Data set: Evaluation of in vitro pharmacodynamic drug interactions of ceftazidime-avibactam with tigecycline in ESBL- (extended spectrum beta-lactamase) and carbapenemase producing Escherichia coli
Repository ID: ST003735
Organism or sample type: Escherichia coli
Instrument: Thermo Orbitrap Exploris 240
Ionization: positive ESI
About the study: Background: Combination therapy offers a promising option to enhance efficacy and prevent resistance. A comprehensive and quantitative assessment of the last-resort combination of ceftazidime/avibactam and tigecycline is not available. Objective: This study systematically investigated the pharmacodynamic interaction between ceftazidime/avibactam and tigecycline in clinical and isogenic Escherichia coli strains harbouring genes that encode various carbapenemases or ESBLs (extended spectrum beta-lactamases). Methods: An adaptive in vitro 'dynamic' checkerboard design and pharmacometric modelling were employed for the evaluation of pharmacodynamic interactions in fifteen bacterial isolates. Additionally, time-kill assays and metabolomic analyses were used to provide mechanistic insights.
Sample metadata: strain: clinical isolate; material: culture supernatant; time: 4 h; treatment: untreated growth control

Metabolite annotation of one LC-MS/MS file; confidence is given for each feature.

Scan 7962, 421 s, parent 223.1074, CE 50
103.0540 (47) [C8H7+]
107.0491 (15)
110.0711 (10)
120.0806 (999) [C8H10N+]
131.0488 (22)
166.0861 (143) [C9H12NO2+]
177.1019 (26)
Call: The ion is C11H15N2O3+. Likely class: Carboxylic acids and derivatives.

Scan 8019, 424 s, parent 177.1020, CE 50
51.9968 (18)
71.1043 (27)
93.0695 (22)
103.0544 (87) [C8H7+]
120.0806 (999) [C8H10N+]
Call: The ion is C10H13N2O+. Possibly formed in the source.

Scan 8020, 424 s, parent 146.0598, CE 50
56.0495 (26)
57.0336 (25) [C3H5O+]
91.0542 (91) [C7H7+]
94.0660 (28)
118.0649 (98) [C8H8N+]
128.0493 (470) [C9H6N+]
146.0598 (999) [precursor]
Call: The ion is C9H8NO+. Likely class: Isoquinolines and derivatives. Possibly formed in the source.

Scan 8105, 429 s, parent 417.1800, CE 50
68.0493 (48) [C4H6N+]
70.0650 (999) [C4H8N+]
72.0808 (52) [C4H10N+]
84.0804 (40) [C5H10N+]
86.0598 (316) [C4H8NO+]
86.0964 (97) [C5H12N+]
127.0860 (160) [C6H11N2O+]
143.0815 (95) [C6H11N2O2+]
155.0810 (73) [C7H11N2O2+]
171.0769 (62) [C7H11N2O3+]
219.0817 (33)
247.1104 (274) [C10H19N2O3S+]
304.1342 (51)
381.9667 (38)
Call: C17H29N4O6S+; most likely C17H28N4O6S as [M+H]+. No structure assigned.
Structure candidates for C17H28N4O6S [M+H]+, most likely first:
CSCCC(NC(=O)C1CCCN1C(=O)CNC(=O)C1CC(O)CN1)C(=O)O (in silico) (0.11)
CSCCC(NC(=O)C1CCCN1C(=O)C1CC(O)CN1C(=O)CN)C(=O)O (in silico) (0.04)
not listed (0.85)

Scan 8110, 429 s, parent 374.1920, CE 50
55.0543 (73) [C4H7+]
70.0649 (117) [C4H8N+]
72.0808 (335) [C4H10N+]
84.0806 (999) [C5H10N+]
85.0844 (116)
86.0963 (118) [C5H12N+]
129.1024 (302) [C6H13N2O+]
130.0864 (216) [C6H12NO2+]
147.1135 (119) [C6H15N2O2+]
154.0861 (96) [C8H12NO2+]
182.0813 (191) [C9H12NO3+]
208.8622 (78)
Call: C16H28N3O7+; most likely C16H27N3O7 as [M+H]+. No structure assigned.
Structure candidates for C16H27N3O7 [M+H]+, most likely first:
CC(C)C(NC(=O)C(=O)CCC(=O)O)C(=O)NC(CCCCN)C(=O)O (in silico) (0.16)
not listed (0.84)

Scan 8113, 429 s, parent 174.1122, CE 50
55.0541 (118) [C4H7+]
67.0543 (129) [C5H7+]
67.9357 (69)
83.0186 (73)
84.0806 (430) [C5H10N+]
91.0536 (102) [C7H7+]
93.0699 (105) [C7H9+]
128.1072 (302) [C7H14NO+]
174.1119 (999) [precursor]
Call: C8H16NO3+; most likely C8H15NO3 as [M+H]+. No structure assigned.
Structure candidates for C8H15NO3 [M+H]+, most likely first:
2-amino-8-oxooctanoic acid, NC(CCCCCC=O)C(=O)O (0.07)
O=C(O)C(O)CC1CCCCN1 (in silico) (0.05)
not listed (0.88)

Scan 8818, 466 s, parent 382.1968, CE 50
55.0541 (66) [C4H7+]
56.0494 (136) [C3H6N+]
58.0651 (60) [C3H8N+]
72.0807 (683) [C4H10N+]
74.0599 (365) [C3H8NO+]
84.0443 (69) [C4H6NO+]
101.0709 (243) [C4H9N2O+]
110.0965 (65) [C7H12N+]
128.1069 (189) [C7H14NO+]
129.1021 (68) [C6H13N2O+]
136.0757 (138) [C8H10NO+]
165.0546 (47) [C9H9O3+]
173.1284 (999) [C8H17N2O2+]
182.0810 (62) [C9H12NO3+]
Call: C18H28N3O6+; most likely C18H27N3O6 as [M+H]+. No structure assigned. Likely class: Polypeptides.
Structure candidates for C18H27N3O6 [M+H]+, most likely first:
Thr-Val-Tyr, CC(C)C(NC(=O)C(N)C(C)O)C(=O)NC(Cc1ccc(O)cc1)C(=O)O (0.50)
Val-Thr-Tyr, CC(C)C(N)C(=O)NC(C(=O)NC(Cc1ccc(O)cc1)C(=O)O)C(C)O (0.04)
not listed (0.46)

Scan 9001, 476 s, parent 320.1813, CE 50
60.0443 (284) [C2H6NO+]
86.0962 (999) [C5H12N+]
173.1285 (755) [C8H17N2O2+]
222.1176 (136)
Call: C13H26N3O6+; most likely C13H25N3O6 as [M+H]+. No structure assigned.
Structure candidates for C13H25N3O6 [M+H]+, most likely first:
Ser-Leu-Thr, CC(C)CC(NC(=O)C(N)CO)C(=O)NC(C(=O)O)C(C)O (0.12)
Ser-Ile-Thr, CCC(C)C(NC(=O)C(N)CO)C(=O)NC(C(=O)O)C(C)O (0.06)
not listed (0.82)

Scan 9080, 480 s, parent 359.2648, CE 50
55.0541 (12)
70.0650 (999) [C4H8N+]
71.0682 (280)
72.0806 (102) [C4H10N+]
84.0806 (377) [C5H10N+]
86.0963 (178) [C5H12N+]
87.0995 (63)
101.1069 (17)
129.1021 (186) [C6H13N2O+]
138.1274 (13)
183.1489 (110) [C10H19N2O+]
184.1524 (140)
211.1430 (10)
262.1461 (20)
Call: C17H35N4O4+; most likely C17H34N4O4 as [M+H]+. No structure assigned.

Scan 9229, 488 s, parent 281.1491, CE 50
55.0541 (105) [C4H7+]
56.0491 (77) [C3H6N+]
69.0701 (80) [C5H9+]
72.0806 (871) [C4H10N+]
74.0235 (152) [C2H4NO2+]
86.0963 (269) [C5H12N+]
89.0796 (70)
91.0542 (323) [C7H7+]
119.0490 (233) [C8H7O+]
136.0755 (999) [C8H10NO+]
144.0242 (74)
168.0486 (135)
Call: The ion is C14H21N2O4+. Likely class: Carboxylic acids and derivatives.

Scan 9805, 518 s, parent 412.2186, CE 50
70.0119 (68)
70.0650 (999) [C4H8N+]
141.1022 (149) [C7H13N2O+]
155.0820 (85) [C7H11N2O2+]
187.1074 (236) [C8H15N2O3+]
204.0637 (75)
307.3847 (66)
Call: C18H30N5O6+; most likely C18H29N5O6 as [M+H]+. No structure assigned. Likely class: Polypeptides.
Structure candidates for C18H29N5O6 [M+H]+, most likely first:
CC(NC(=O)C1CCCN1C(=O)CNC(=O)C(C)NC(=O)C1CCCN1)C(=O)O (in silico) (0.13)
CC(N)C(=O)N1CCCC1C(=O)NCC(=O)N1CCCC1C(=O)NC(C)C(=O)O (in silico) (0.03)
not listed (0.84)

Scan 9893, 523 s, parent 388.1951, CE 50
70.0651 (345) [C4H8N+]
86.0961 (360) [C5H12N+]
168.2192 (160)
178.0579 (999)
195.1105 (515) [C8H16N2NaO2+]
273.1335 (189)
291.1423 (851) [C12H20N4NaO3+]
303.0383 (174)
324.1530 (424)
383.1354 (188)
Call: C17H27N5NaO4+; most likely C17H27N5O4 as [M+Na]+. No structure assigned.
Structure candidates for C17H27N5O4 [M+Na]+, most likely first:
CCC(C)C(N)C(=O)NC(Cc1cnc[nH]1)C(=O)N1CCCC1C(=O)O (0.16)
CC(C)CC(N)C(=O)NC(Cc1cnc[nH]1)C(=O)N1CCCC1C(=O)O (0.06)
not listed (0.78)

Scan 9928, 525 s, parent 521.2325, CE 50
84.0809 (211) [C5H10N+]
277.1248 (225)
323.1342 (430) [C14H19N4O5+]
340.1499 (207) [C15H22N3O6+]
399.1989 (196)
420.1862 (894)
459.2327 (613) [C20H32N6NaO5+]
521.2316 (999) [precursor]
Call: C21H34N6NaO8+; most likely C21H34N6O8 as [M+Na]+. No structure assigned. Likely class: Polypeptides. Another ion of the same compound would help confirm this.

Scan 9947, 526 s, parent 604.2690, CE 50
70.0649 (92) [C4H8N+]
290.0659 (55)
333.1548 (168)
355.2607 (61)
375.0917 (59)
390.1764 (101)
420.1899 (58)
436.1792 (126)
533.2324 (496) [C22H34N6NaO8+]
604.2700 (999) [precursor]
Call: C25H39N7NaO9+; most likely C25H39N7O9 as [M+Na]+. No structure assigned. Likely class: Polypeptides.

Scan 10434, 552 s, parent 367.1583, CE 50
70.0650 (999) [C4H8N+]
71.0683 (260)
72.0808 (120) [C4H10N+]
74.0236 (180) [C2H4NO2+]
74.0601 (111) [C3H8NO+]
110.0712 (812) [C5H8N3+]
111.0751 (263)
156.0767 (565) [C6H10N3O2+]
157.0807 (290)
167.0568 (137) [C6H7N4O2+]
174.1324 (183)
252.0954 (117) [C9H15N3NaO4+]
296.1205 (164) [C11H19N3NaO5+]
367.1593 (214) [precursor]
Call: C14H24N4NaO6+; most likely C14H24N4O6 as [M+Na]+. No structure assigned. Likely class: Polypeptides. Another ion of the same compound would help confirm this.

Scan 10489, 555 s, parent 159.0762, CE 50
72.0443 (274) [C3H6NO+]
83.0604 (474) [C4H7N2+]
84.0445 (314) [C4H6NO+]
96.0442 (168) [C5H6NO+]
113.0707 (964) [C5H9N2O+]
159.0764 (999) [precursor]
Call: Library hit: 5-hydroxyectoine; C6H10N2O3; [M+H]+; OC(=O)C1N=C(C)NCC1O. Regioisomers cannot be ruled out by MS2. Compound class: Organic acids and derivatives / Carboxylic acids and derivatives.

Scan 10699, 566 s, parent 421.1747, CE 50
52.8963 (186)
56.0494 (352) [C3H6N+]
70.0287 (516) [C3H4NO+]
72.0805 (999) [C4H10N+]
104.0528 (311) [C4H10NS+]
129.1023 (717) [C6H13N2O+]
133.0318 (253) [C5H9O2S+]
150.0581 (380) [C5H12NO2S+]
198.9779 (189)
228.1673 (204)
Call: C16H29N4O7S+; most likely C16H28N4O7S as [M+H]+. No structure assigned.
Structure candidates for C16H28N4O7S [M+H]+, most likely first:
CSCCC(NC(=O)C(CC(=O)O)NC(=O)C(NC(=O)CN)C(C)C)C(=O)O (in silico) (0.10)
not listed (0.90)

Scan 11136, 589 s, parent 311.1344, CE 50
68.0494 (66) [C4H6N+]
69.0448 (58) [C3H5N2+]
81.0446 (84) [C4H5N2+]
83.0603 (60) [C4H7N2+]
93.0450 (39)
95.0602 (999) [C5H7N2+]
107.0601 (41) [C6H7N2+]
109.0759 (56) [C6H9N2+]
110.0710 (344) [C5H8N3+]
119.0598 (46) [C7H7N2+]
136.0868 (843) [C7H10N3+]
138.1030 (101) [C7H12N3+]
164.0819 (105) [C8H10N3O+]
311.1323 (62) [precursor]
Call: Tentative composition C13H19N4O5+.

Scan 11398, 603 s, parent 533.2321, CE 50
70.0650 (301) [C4H8N+]
283.9458 (91)
308.1237 (111) [C14H18N3O5+]
319.1356 (154)
365.1424 (270) [C14H22N4NaO6+]
368.2379 (95)
462.1951 (683) [C19H29N5NaO7+]
533.2303 (999) [precursor]
Call: C22H34N6NaO8+; most likely C22H34N6O8 as [M+Na]+. No structure assigned. Likely class: Polypeptides.
Structure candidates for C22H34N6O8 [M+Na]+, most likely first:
CC(NC(=O)C1CCCN1C(=O)CNC(=O)C1CC(O)CN1C(=O)C1CCCN1C(=O)CN)C(=O)O (0.10)
not listed (0.90)

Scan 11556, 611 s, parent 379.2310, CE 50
61.8872 (213)
116.9345 (195)
154.0852 (197) [C8H12NO2+]
251.1366 (999) [C11H20N2NaO3+]
379.2317 (895) [precursor]
Call: C17H32N4NaO4+; most likely C17H32N4O4 as [M+Na]+. No structure assigned. Another ion of the same compound would help confirm this.

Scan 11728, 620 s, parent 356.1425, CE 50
93.0507 (238)
110.0711 (385) [C5H8N3+]
152.0324 (330) [C5H7NNaO3+]
170.0427 (797) [C5H9NNaO4+]
209.0874 (263)
227.1004 (502) [C8H16N2NaO4+]
356.1422 (999) [precursor]
Call: C13H23N3NaO7+; most likely C13H23N3O7 as [M+Na]+. No structure assigned.

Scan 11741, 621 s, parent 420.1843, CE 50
70.0653 (257) [C4H8N+]
132.0531 (999) [C5H7N3Na+]
143.9164 (220)
178.0579 (452) [C6H9N3NaO2+]
218.8401 (232)
245.1392 (656) [C13H17N4O+]
291.1424 (630) [C12H20N4NaO3+]
420.1830 (677) [precursor]
Call: C17H27N5NaO6+; most likely C17H27N5O6 as [M+Na]+. No structure assigned. Likely class: Polypeptides.

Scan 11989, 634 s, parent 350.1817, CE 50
70.0649 (853) [C4H8N+]
110.0711 (999) [C5H8N3+]
162.1025 (188) [C9H12N3+]
166.0608 (311) [C7H8N3O2+]
207.1241 (131) [C10H15N4O+]
235.1187 (373) [C11H15N4O2+]
341.3406 (102)
Call: C16H24N5O4+; most likely C16H23N5O4 as [M+H]+. No structure assigned. Likely class: Polypeptides.
Structure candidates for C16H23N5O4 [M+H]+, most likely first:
O=C(NC(Cc1cnc[nH]1)C(=O)N1CCCC1C(=O)O)C1CCCN1 (0.46)
NC(Cc1cnc[nH]1)C(=O)N1CCCC1C(=O)N1CCCC1C(=O)O (0.22)
not listed (0.32)

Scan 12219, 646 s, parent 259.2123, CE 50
56.0495 (30)
84.0806 (999) [C5H10N+]
86.0966 (47) [C5H12N+]
101.1072 (16)
112.0760 (12)
129.1022 (127) [C6H13N2O+]
130.0858 (15)
147.1120 (15)
197.1644 (24)
Call: The ion is C12H27N4O2+. Likely class: Carboxylic acids and derivatives.

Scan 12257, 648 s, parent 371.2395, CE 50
60.0555 (80)
70.0650 (999) [C4H8N+]
72.0806 (132) [C4H10N+]
115.0865 (29)
116.0704 (66) [C5H10NO2+]
130.0974 (37)
142.0975 (27)
158.0921 (57) [C6H12N3O2+]
169.1333 (146) [C9H17N2O+]
175.1187 (267) [C6H15N4O2+]
197.1286 (47) [C10H17N2O2+]
257.1603 (33)
354.2123 (41) [C16H28N5O4+]
371.2398 (193) [precursor]
Call: The ion is C16H31N6O4+. Likely class: Polypeptides.

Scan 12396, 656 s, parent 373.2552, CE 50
55.0543 (109) [C4H7+]
60.0555 (139)
70.0650 (355) [C4H8N+]
71.0683 (109)
72.0807 (999) [C4H10N+]
73.0839 (317)
116.0704 (98) [C5H10NO2+]
158.0928 (93) [C6H12N3O2+]
171.1492 (91) [C9H19N2O+]
172.1525 (112)
175.1185 (280) [C6H15N4O2+]
176.1221 (137)
200.1473 (70)
258.1628 (61)
Call: C16H33N6O4+; most likely C16H32N6O4 as [M+H]+. No structure assigned. Likely class: Polypeptides.
Structure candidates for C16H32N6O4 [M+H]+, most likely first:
Val-Val-Arg, CC(C)C(N)C(=O)NC(C(=O)NC(CCCN=C(N)N)C(=O)O)C(C)C (0.18)
not listed (0.82)

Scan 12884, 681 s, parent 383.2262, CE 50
70.0651 (470) [C4H8N+]
84.0808 (260) [C5H10N+]
108.9806 (229)
110.0710 (307) [C5H8N3+]
151.0843 (656) [C6H12N2NaO+]
226.1174 (361)
252.1325 (260) [C10H19N3NaO3+]
256.9037 (255)
270.1438 (999) [C12H20N3O4+]
282.1773 (338)
311.0932 (270)
339.2003 (299) [C14H28N4NaO4+]
383.2278 (529) [precursor]
Call: C16H32N4NaO5+; most likely C16H32N4O5 as [M+Na]+. No structure assigned. Likely class: Polypeptides.
Structure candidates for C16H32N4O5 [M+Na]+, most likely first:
Thr-Lys-Ile, CCC(C)C(NC(=O)C(CCCCN)NC(=O)C(N)C(C)O)C(=O)O (0.06)
Thr-Lys-Leu, CC(C)CC(NC(=O)C(CCCCN)NC(=O)C(N)C(C)O)C(=O)O (0.04)
not listed (0.90)

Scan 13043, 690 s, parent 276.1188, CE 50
70.0649 (482) [C4H8N+]
84.0444 (999) [C4H6NO+]
84.0806 (979) [C5H10N+]
102.0545 (444) [C4H8NO2+]
130.0498 (611) [C5H8NO3+]
148.0610 (994) [C5H10NO4+]
205.0822 (480) [C7H13N2O5+]
259.1439 (629)
268.1476 (365)
Call: The ion is C10H18N3O6+. Likely class: Carboxylic acids and derivatives.

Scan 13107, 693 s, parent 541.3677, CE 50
70.0651 (999) [C4H8N+]
86.0601 (385) [C4H8NO+]
86.0966 (185) [C5H12N+]
171.0762 (210) [C7H11N2O3+]
244.1280 (168)
282.1794 (426)
350.9787 (176)
Call: The ion is C24H50N6NaO6+. Another ion of the same compound would help confirm this.

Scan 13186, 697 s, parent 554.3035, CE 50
70.0650 (999) [C4H8N+]
115.0864 (30)
127.0866 (255) [C6H11N2O+]
139.0871 (26)
140.0815 (33)
155.0811 (106) [C7H11N2O2+]
158.0918 (33)
208.1081 (39)
226.1172 (28)
248.8730 (26)
255.1447 (59) [C11H19N4O3+]
312.1668 (76) [C13H22N5O4+]
537.2808 (33)
554.3042 (325) [precursor]
Call: C23H40N9O7+; most likely C23H39N9O7 as [M+H]+. No structure assigned. Likely class: Polypeptides.
Structure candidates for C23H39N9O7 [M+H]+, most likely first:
CC(NC(=O)C1CCCN1C(=O)CN)C(=O)NCC(=O)N1CCCC1C(=O)NC(CCCN=C(N)N)C(=O)O (0.33)
not listed (0.67)

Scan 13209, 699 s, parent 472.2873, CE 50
60.0447 (33)
68.0629 (36)
70.0650 (999) [C4H8N+]
72.0808 (87) [C4H10N+]
84.0809 (119) [C5H10N+]
112.0871 (111) [C5H10N3+]
115.0863 (41) [C5H11N2O+]
129.1022 (54) [C6H13N2O+]
157.1077 (38)
169.1331 (47) [C9H17N2O+]
211.1555 (92) [C10H19N4O+]
227.1020 (48) [C10H15N2O4+]
228.1812 (73) [C10H22N5O+]
472.2857 (85) [precursor]
Call: The ion is C20H38N7O6+.

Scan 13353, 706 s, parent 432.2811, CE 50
55.0543 (55) [C4H7+]
60.0442 (57) [C2H6NO+]
70.0651 (181) [C4H8N+]
72.0806 (329) [C4H10N+]
84.0806 (999) [C5H10N+]
93.1046 (54)
120.8990 (57)
129.1021 (868) [C6H13N2O+]
147.1125 (77) [C6H15N2O2+]
160.1743 (56)
216.1348 (112) [C9H18N3O3+]
227.0300 (57) [C8H7N2O6+]
246.1813 (75) [C11H24N3O3+]
333.2155 (85)
Call: C19H38N5O6+; most likely C19H37N5O6 as [M+H]+. No structure assigned. Likely class: Polypeptides.

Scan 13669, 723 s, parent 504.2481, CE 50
56.0498 (70) [C3H6N+]
70.0650 (999) [C4H8N+]
84.0441 (83) [C4H6NO+]
84.0807 (579) [C5H10N+]
86.0962 (210) [C5H12N+]
129.1023 (331) [C6H13N2O+]
175.1195 (165) [C6H15N4O2+]
247.1112 (177)
Call: The ion is C21H38N5O7S+. Likely class: Polypeptides.
